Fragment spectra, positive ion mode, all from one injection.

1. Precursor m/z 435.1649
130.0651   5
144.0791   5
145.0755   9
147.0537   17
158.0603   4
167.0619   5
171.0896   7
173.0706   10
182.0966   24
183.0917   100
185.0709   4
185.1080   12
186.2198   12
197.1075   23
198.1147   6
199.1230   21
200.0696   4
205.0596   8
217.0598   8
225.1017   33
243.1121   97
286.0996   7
Tentative: Tryptoquivaline Q (C23H22N4O5, [M+H]+), N1C2N(C(=O)C1(C)C)c1ccccc1C2(O)CC(C(=O)O)n1cnc2ccccc2c1=O, or a close isomer. Compound class: Organoheterocyclic compounds > Diazanaphthalenes. Retention 4.1 min.
Peaks: m/z 130.0651 C9H8N+; m/z 145.0755 C9H9N2+; m/z 158.0603 C10H8NO+; m/z 173.0706 C10H9N2O+; m/z 182.0966 C13H12N+; m/z 183.0917 C12H11N2+; m/z 185.0709 C11H9N2O+; m/z 185.1080 C12H13N2+; m/z 197.1075 C13H13N2+; m/z 199.1230 C13H15N2+; m/z 217.0598 C11H9N2O3+; m/z 225.1017 C14H13N2O+; m/z 243.1121 C14H15N2O2+

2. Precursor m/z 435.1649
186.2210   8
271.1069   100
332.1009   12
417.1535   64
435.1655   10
Putatively Tryptoquivaline Q (C23H22N4O5, [M+H]+): C1(O)(CC(C(=O)O)n2cnc3ccccc3c2=O)c2ccccc2N2C(=O)C(C)(C)NC21. Compound class: Organoheterocyclic compounds > Diazanaphthalenes. Retention 4.1 min.
Peaks: m/z 271.1069 C15H15N2O3+; m/z 435.1655 C23H23N4O5+ precursor

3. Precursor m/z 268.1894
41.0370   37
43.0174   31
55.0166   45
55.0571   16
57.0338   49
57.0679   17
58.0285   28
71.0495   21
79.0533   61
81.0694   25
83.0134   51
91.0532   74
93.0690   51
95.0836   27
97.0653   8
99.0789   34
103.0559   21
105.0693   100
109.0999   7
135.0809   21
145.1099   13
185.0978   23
The ion is C15H26NO3+. Retention 4.1 min.
Peaks: m/z 43.0174 C2H3O+; m/z 57.0338 C3H5O+; m/z 58.0285 C2H4NO+; m/z 71.0495 C4H7O+; m/z 79.0533 C6H7+; m/z 81.0694 C6H9+; m/z 83.0134 C4H3O2+; m/z 93.0690 C7H9+; m/z 97.0653 C6H9O+; m/z 105.0693 C8H9+; m/z 135.0809 C9H11O+

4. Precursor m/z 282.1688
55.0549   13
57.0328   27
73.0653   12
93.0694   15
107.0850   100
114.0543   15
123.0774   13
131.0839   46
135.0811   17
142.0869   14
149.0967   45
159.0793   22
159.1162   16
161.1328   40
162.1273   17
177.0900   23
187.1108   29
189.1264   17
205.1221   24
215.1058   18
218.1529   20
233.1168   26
The ion is C15H24NO4+. Retention 4.2 min.
Peaks: m/z 55.0549 C4H7+; m/z 57.0328 C3H5O+; m/z 73.0653 C4H9O+; m/z 93.0694 C7H9+; m/z 107.0850 C8H11+; m/z 114.0543 C5H8NO2+; m/z 135.0811 C9H11O+; m/z 142.0869 C7H12NO2+; m/z 149.0967 C10H13O+; m/z 159.1162 C12H15+; m/z 161.1328 C12H17+; m/z 162.1273 C11H16N+; m/z 177.0900 C11H13O2+; m/z 187.1108 C13H15O+; m/z 189.1264 C13H17O+; m/z 205.1221 C13H17O2+; m/z 215.1058 C14H15O2+; m/z 218.1529 C14H20NO+; m/z 233.1168 C14H17O3+

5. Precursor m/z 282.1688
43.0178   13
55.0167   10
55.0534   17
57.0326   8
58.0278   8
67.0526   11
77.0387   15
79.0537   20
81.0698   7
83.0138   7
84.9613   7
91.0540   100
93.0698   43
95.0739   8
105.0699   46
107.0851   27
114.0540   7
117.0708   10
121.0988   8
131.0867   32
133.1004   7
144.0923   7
The ion is C15H24NO4+. Retention 4.2 min.
Peaks: m/z 43.0178 C2H3O+; m/z 55.0534 C4H7+; m/z 57.0326 C3H5O+; m/z 58.0278 C2H4NO+; m/z 77.0387 C6H5+; m/z 79.0537 C6H7+; m/z 81.0698 C6H9+; m/z 91.0540 C7H7+; m/z 93.0698 C7H9+; m/z 105.0699 C8H9+; m/z 107.0851 C8H11+; m/z 114.0540 C5H8NO2+; m/z 117.0708 C9H9+; m/z 133.1004 C10H13+

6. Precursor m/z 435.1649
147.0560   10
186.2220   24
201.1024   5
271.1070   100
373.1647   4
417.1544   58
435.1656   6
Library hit: Tryptoquivaline Q; C23H22N4O5; [M+H]+; c12ccccc1C(O)(CC(C(=O)O)n1cnc3ccccc3c1=O)C1NC(C)(C)C(=O)N21. Compound class: Organoheterocyclic compounds > Diazanaphthalenes. Retention 4.2 min.
Peaks: m/z 147.0560 C8H7N2O+ from *n1cnc2ccccc2c1=O; m/z 271.1070 C15H15N2O3+; m/z 417.1544 C23H21N4O4+; m/z 435.1656 C23H23N4O5+ precursor

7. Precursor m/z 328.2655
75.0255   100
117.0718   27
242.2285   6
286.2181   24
Unassigned. Retention 4.2 min.

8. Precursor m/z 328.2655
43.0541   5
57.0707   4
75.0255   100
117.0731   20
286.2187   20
Not annotated. Retention 4.3 min.

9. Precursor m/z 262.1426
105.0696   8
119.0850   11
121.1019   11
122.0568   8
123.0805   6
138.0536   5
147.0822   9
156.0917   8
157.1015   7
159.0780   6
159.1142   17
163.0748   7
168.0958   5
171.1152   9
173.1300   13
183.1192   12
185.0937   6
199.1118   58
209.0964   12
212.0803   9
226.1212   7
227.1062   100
The ion is C15H20NO3+. Retention 4.3 min.
Peaks: m/z 105.0696 C8H9+; m/z 119.0850 C9H11+; m/z 121.1019 C9H13+; m/z 123.0805 C8H11O+; m/z 157.1015 C12H13+; m/z 163.0748 C10H11O2+; m/z 199.1118 C14H15O+; m/z 209.0964 C15H13O+; m/z 227.1062 C15H15O2+

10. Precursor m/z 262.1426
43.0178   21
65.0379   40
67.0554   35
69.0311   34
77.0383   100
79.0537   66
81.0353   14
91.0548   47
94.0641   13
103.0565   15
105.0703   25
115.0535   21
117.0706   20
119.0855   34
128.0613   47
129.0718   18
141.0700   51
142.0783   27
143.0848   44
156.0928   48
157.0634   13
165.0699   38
The ion is C15H20NO3+. Retention 4.3 min.
Peaks: m/z 43.0178 C2H3O+; m/z 65.0379 C5H5+; m/z 77.0383 C6H5+; m/z 79.0537 C6H7+; m/z 91.0548 C7H7+; m/z 94.0641 C6H8N+; m/z 105.0703 C8H9+; m/z 115.0535 C9H7+; m/z 117.0706 C9H9+; m/z 119.0855 C9H11+; m/z 128.0613 C10H8+•; m/z 141.0700 C11H9+; m/z 142.0783 C11H10+•; m/z 143.0848 C11H11+; m/z 156.0928 C12H12+•; m/z 165.0699 C13H9+

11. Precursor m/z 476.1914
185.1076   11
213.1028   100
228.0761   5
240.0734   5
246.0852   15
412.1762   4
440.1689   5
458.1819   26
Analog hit: Scequinadoline I | CC(C)C1(O)NC(=O)C(CC2(O)c3ccccc3N3C(=O)C(C)(C)NC32)n2c1nc1ccccc1c2=O | [M+H]+ | delta -28.0313 | -C2H4. Likely C25H25N5O5, observed as [M+H]+. The link is tentative. Retention 4.3 min.
Peaks: m/z 185.1076 C12H13N2+; m/z 213.1028 C13H13N2O+; m/z 228.0761 C12H10N3O2+; m/z 240.0734 C8H10N5O4+; m/z 458.1819 C25H24N5O4+

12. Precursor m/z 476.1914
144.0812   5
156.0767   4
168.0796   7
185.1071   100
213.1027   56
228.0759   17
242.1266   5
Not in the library, but it fragments like Scequinadoline I (CC(C)C1(O)NC(=O)C(CC2(O)c3ccccc3N3C(=O)C(C)(C)NC32)n2c1nc1ccccc1c2=O) offset by -28.0313 = -C2H4. Ion C25H26N5O5+, neutral C25H25N5O5. The scaffold is a hypothesis. Retention 4.3 min.
Peaks: m/z 144.0812 C10H10N+; m/z 185.1071 C12H13N2+; m/z 213.1027 C13H13N2O+; m/z 228.0759 C12H10N3O2+

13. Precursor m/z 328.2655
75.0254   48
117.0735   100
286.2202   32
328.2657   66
Unknown. Retention 4.4 min.

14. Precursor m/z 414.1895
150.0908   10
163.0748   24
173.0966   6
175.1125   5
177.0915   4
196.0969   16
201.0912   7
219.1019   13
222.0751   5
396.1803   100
C23H28NO6+; most likely C23H27NO6 as [M+H]+. No structure assigned. Retention 4.5 min.
Peaks: m/z 150.0908 C9H12NO+; m/z 163.0748 C10H11O2+; m/z 173.0966 C12H13O+; m/z 175.1125 C12H15O+; m/z 177.0915 C11H13O2+; m/z 196.0969 C10H14NO3+; m/z 201.0912 C13H13O2+; m/z 219.1019 C13H15O3+; m/z 222.0751 C11H12NO4+; m/z 396.1803 C23H26NO5+

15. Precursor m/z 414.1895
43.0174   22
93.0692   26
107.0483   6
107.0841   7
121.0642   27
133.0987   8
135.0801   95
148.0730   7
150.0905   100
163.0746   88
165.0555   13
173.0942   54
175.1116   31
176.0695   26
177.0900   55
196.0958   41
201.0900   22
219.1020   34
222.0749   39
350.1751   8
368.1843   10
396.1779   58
C23H28NO6+; most likely C23H27NO6 as [M+H]+. No structure assigned. Retention 4.5 min.
Peaks: m/z 43.0174 C2H3O+; m/z 93.0692 C7H9+; m/z 107.0483 C7H7O+; m/z 121.0642 C8H9O+; m/z 135.0801 C9H11O+; m/z 150.0905 C9H12NO+; m/z 163.0746 C10H11O2+; m/z 165.0555 C9H9O3+; m/z 175.1116 C12H15O+; m/z 177.0900 C11H13O2+; m/z 196.0958 C10H14NO3+; m/z 201.0900 C13H13O2+; m/z 219.1020 C13H15O3+; m/z 350.1751 C22H24NO3+; m/z 368.1843 C22H26NO4+

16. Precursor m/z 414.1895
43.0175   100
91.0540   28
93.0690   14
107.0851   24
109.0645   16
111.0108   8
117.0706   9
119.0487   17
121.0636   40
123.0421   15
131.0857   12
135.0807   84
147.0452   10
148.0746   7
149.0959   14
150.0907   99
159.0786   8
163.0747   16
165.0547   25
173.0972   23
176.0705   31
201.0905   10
C23H28NO6+; most likely C23H27NO6 as [M+H]+. No structure assigned. Class: Carboxylic acids and derivatives. Retention 4.5 min.
Peaks: m/z 43.0175 C2H3O+; m/z 91.0540 C7H7+; m/z 93.0690 C7H9+; m/z 107.0851 C8H11+; m/z 109.0645 C7H9O+; m/z 117.0706 C9H9+; m/z 119.0487 C8H7O+; m/z 131.0857 C10H11+; m/z 135.0807 C9H11O+; m/z 148.0746 C9H10NO+; m/z 149.0959 C10H13O+; m/z 150.0907 C9H12NO+; m/z 163.0747 C10H11O2+; m/z 165.0547 C9H9O3+; m/z 176.0705 C10H10NO2+; m/z 201.0905 C13H13O2+

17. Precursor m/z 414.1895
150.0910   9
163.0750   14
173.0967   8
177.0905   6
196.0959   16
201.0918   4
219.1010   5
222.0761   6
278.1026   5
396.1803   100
C23H28NO6+; most likely C23H27NO6 as [M+H]+. No structure assigned. Retention 4.5 min.
Peaks: m/z 150.0910 C9H12NO+; m/z 163.0750 C10H11O2+; m/z 173.0967 C12H13O+; m/z 177.0905 C11H13O2+; m/z 196.0959 C10H14NO3+; m/z 201.0918 C13H13O2+; m/z 219.1010 C13H15O3+; m/z 222.0761 C11H12NO4+; m/z 278.1026 C14H16NO5+; m/z 396.1803 C23H26NO5+

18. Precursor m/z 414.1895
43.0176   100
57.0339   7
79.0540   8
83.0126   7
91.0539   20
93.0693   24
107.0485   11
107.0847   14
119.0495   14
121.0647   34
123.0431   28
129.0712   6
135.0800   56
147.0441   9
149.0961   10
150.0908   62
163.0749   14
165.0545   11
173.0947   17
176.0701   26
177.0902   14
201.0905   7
C23H28NO6+; most likely C23H27NO6 as [M+H]+. No structure assigned. Class: Carboxylic acids and derivatives. Retention 4.5 min.
Peaks: m/z 43.0176 C2H3O+; m/z 57.0339 C3H5O+; m/z 79.0540 C6H7+; m/z 83.0126 C4H3O2+; m/z 91.0539 C7H7+; m/z 93.0693 C7H9+; m/z 107.0485 C7H7O+; m/z 107.0847 C8H11+; m/z 119.0495 C8H7O+; m/z 121.0647 C8H9O+; m/z 123.0431 C7H7O2+; m/z 135.0800 C9H11O+; m/z 147.0441 C9H7O2+; m/z 149.0961 C10H13O+; m/z 150.0908 C9H12NO+; m/z 163.0749 C10H11O2+; m/z 165.0545 C9H9O3+; m/z 176.0701 C10H10NO2+; m/z 177.0902 C11H13O2+; m/z 201.0905 C13H13O2+

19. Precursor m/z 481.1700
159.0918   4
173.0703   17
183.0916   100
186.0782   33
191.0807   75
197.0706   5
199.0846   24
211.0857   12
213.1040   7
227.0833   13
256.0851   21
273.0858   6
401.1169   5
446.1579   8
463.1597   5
C24H25N4O7+; most likely C24H24N4O7 as [M+H]+. No structure assigned. Class: Carboxylic acids and derivatives. Retention 4.5 min.
Peaks: m/z 159.0918 C10H11N2+; m/z 173.0703 C10H9N2O+; m/z 183.0916 C12H11N2+; m/z 186.0782 C11H10N2O+•; m/z 191.0807 C10H11N2O2+; m/z 197.0706 C12H9N2O+; m/z 199.0846 C9H13NO4+•; m/z 211.0857 C13H11N2O+; m/z 256.0851 C14H12N2O3+•; m/z 273.0858 C14H13N2O4+; m/z 463.1597 C24H23N4O6+

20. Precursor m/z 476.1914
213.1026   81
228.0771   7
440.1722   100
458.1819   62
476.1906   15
C25H26N5O5+; most likely C25H25N5O5 as [M+H]+. No structure assigned. Class: Diazanaphthalenes. Retention 4.6 min.
Peaks: m/z 213.1026 C13H13N2O+; m/z 228.0771 C12H10N3O2+; m/z 440.1722 C25H22N5O3+; m/z 458.1819 C25H24N5O4+; m/z 476.1906 C25H26N5O5+ precursor
Structure candidates for C25H25N5O5 [M+H]+, most likely first: CC1(C)NC2N(C1=O)c1ccccc1C2(O)CC1C(=O)NC(C)(O)c2nc3ccccc3c(=O)n21 (in silico) (0.19); other (0.81)

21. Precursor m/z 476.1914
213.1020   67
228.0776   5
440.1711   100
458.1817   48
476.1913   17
C25H26N5O5+; most likely C25H25N5O5 as [M+H]+. No structure assigned. Class: Diazanaphthalenes. Retention 4.6 min.
Peaks: m/z 213.1020 C13H13N2O+; m/z 440.1711 C25H22N5O3+; m/z 458.1817 C25H24N5O4+; m/z 476.1913 C25H26N5O5+ precursor
Structure candidates for C25H25N5O5 [M+H]+, most likely first: CC1(C)NC2N(C1=O)c1ccccc1C2(O)CC1C(=O)NC(C)(O)c2nc3ccccc3c(=O)n21 (in silico) (0.19); other (0.81)

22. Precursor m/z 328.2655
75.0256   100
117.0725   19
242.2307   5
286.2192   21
No confident match or formula. Retention 4.6 min.

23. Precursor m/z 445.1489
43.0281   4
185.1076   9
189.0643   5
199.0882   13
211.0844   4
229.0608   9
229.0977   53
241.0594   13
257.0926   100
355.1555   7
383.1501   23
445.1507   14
The ion is C24H21N4O5+. Retention 4.7 min.
Peaks: m/z 185.1076 C12H13N2+; m/z 229.0608 C12H9N2O3+; m/z 229.0977 C13H13N2O2+; m/z 257.0926 C14H13N2O3+; m/z 355.1555 C22H19N4O+; m/z 383.1501 C23H19N4O2+; m/z 445.1507 C24H21N4O5+ precursor

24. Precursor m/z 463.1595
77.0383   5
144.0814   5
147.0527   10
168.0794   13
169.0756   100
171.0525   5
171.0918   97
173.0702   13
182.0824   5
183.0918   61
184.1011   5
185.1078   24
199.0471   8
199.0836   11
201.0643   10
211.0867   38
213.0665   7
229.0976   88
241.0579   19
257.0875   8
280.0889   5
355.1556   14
C24H23N4O6+; most likely C24H22N4O6 as [M+H]+. No structure assigned. Retention 4.7 min.
Peaks: m/z 77.0383 C6H5+; m/z 144.0814 C10H10N+; m/z 169.0756 C11H9N2+; m/z 171.0918 C11H11N2+; m/z 173.0702 C10H9N2O+; m/z 183.0918 C12H11N2+; m/z 185.1078 C12H13N2+; m/z 199.0836 C9H13NO4+•; m/z 211.0867 C13H11N2O+; m/z 213.0665 C12H9N2O2+; m/z 229.0976 C13H13N2O2+; m/z 241.0579 C10H11NO6+•; m/z 257.0875 C9H13N4O5+; m/z 355.1556 C22H19N4O+

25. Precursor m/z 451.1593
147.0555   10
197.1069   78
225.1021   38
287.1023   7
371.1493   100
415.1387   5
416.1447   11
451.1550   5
Level 2: C23H22N4O6 | [M+H]+ | CC1(C)C(=O)N2c3ccccc3C(O)(CC(C(=O)O)n3cnc4ccccc4c3=O)C2N1O. Compound class: Diazanaphthalenes. Retention 4.7 min.
Peaks: m/z 147.0555 C8H7N2O+ from *n1cnc2ccccc2c1=O; m/z 197.1069 C13H13N2+; m/z 225.1021 C14H13N2O+; m/z 287.1023 C15H15N2O4+; m/z 415.1387 C23H19N4O4+

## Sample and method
Species: Penicillium atrosanguineum
MS platform: 6545 Q-TOF LC/MS
Preparation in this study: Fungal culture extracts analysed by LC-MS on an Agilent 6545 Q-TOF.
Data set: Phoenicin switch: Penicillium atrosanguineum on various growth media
